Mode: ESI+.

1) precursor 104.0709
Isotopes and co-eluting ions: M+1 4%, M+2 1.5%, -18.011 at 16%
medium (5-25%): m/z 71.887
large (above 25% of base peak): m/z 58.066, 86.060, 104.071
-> Ion formula C4H10NO2+; adduct and structure open. (p = 0.92). Elutes at 21.7 min. Collision energy 35.
Possible structures for C4H9NO2 [M+H]+ (probability): 2-(dimethylamino)-2-hydroxyacetaldehyde, CN(C)C(O)C=O: 23%; Dimethylglycine, CN(C)CC(=O)O: 8%; not listed: 69%
Peak formulas, by exact mass: 58.066 = C3H8N+; 86.060 = C4H8NO+; 104.071 = C4H10NO2+ precursor

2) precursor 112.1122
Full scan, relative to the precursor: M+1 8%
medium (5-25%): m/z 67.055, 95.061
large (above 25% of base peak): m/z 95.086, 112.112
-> Ion formula C7H14N+; adduct and structure open. (p = 1.00). Elutes at 21.7 min. Collision energy 35.
Peak formulas, by exact mass: 67.055 = C5H7+; 95.086 = C7H11+; 112.112 = C7H14N+ precursor

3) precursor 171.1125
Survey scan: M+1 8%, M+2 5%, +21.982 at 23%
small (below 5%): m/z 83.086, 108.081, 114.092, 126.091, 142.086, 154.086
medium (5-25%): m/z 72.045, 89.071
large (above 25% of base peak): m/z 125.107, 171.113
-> Ion formula C8H15N2O2+; adduct and structure open. (p = 0.99). Elutes at 21.7 min. Collision energy 35.
Peak formulas, by exact mass: 72.045 = C3H6NO+; 83.086 = C6H11+; 89.071 = C3H9N2O+; 108.081 = C7H10N+; 114.092 = C6H12NO+; 125.107 = C7H13N2+; 126.091 = C7H12NO+; 142.086 = C7H12NO2+; 154.086 = C8H12NO2+; 171.113 = C8H15N2O2+ precursor

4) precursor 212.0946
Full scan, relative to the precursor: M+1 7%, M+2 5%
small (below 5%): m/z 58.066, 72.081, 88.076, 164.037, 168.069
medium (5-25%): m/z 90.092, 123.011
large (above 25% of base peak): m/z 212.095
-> Ion formula C7H18NO4S+; adduct and structure open. (p = 1.00). Elutes at 21.8 min. Collision energy 35.
Peak formulas, by exact mass: 58.066 = C3H8N+; 72.081 = C4H10N+; 88.076 = C4H10NO+; 90.092 = C4H12NO+; 123.011 = C3H7O3S+; 164.037 = C5H10NO3S+; 168.069 = C5H14NO3S+; 212.095 = C7H18NO4S+ precursor

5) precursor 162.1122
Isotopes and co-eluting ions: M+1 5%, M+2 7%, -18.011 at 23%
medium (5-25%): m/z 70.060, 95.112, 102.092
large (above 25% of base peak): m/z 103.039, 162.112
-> Ion formula C7H16NO3+; adduct and structure open. (p = 1.00). Elutes at 21.9 min. Collision energy 35.
Peak formulas, by exact mass: 102.092 = C5H12NO+; 103.039 = C4H7O3+; 162.112 = C7H16NO3+ precursor

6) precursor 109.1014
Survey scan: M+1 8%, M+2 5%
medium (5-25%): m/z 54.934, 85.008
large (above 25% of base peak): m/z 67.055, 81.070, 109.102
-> Ion formula C8H13+; adduct and structure open. (p = 0.99). Elutes at 22.0 min. Collision energy 35.
Peak formulas, by exact mass: 67.055 = C5H7+; 81.070 = C6H9+; 109.102 = C8H13+ precursor

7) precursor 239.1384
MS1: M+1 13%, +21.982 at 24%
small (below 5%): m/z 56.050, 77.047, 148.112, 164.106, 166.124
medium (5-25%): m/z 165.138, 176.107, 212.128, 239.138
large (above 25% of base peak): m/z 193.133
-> Ion formula C12H19N2O3+; adduct and structure open. (p = 0.98). Elutes at 22.0 min. Collision energy 35.
Possible structures for C12H18N2O3 [M+H]+ (probability): O=C(O)C1C2CNCC(C2)C2CCCC(=O)N21: 4%; 2-amino-6-(2-formyl-5-methylpyrrol-1-yl)hexanoic acid, Cc1ccc(C=O)n1CCCCC(N)C(=O)O (in silico): 4%; O=C(O)C1CC2(CN1)CC1(CCCC1)NC2=O: 3%; not listed: 89%
Peak formulas, by exact mass: 56.050 = C3H6N+; 164.106 = C10H14NO+; 165.138 = C10H17N2+; 176.107 = C11H14NO+; 193.133 = C11H17N2O+; 212.128 = C11H18NO3+; 239.138 = C12H19N2O3+ precursor

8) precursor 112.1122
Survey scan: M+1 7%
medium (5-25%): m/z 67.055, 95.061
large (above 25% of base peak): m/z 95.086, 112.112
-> Ion formula C7H14N+; adduct and structure open. (p = 1.00). Elutes at 22.1 min. Collision energy 35.
Peak formulas, by exact mass: 67.055 = C5H7+; 95.086 = C7H11+; 112.112 = C7H14N+ precursor

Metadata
Organism or sample type: Mus musculus
MS platform: Thermo Q Exactive Orbitrap
Genotype: wild type
Method: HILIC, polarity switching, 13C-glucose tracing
Material: placenta
Sample: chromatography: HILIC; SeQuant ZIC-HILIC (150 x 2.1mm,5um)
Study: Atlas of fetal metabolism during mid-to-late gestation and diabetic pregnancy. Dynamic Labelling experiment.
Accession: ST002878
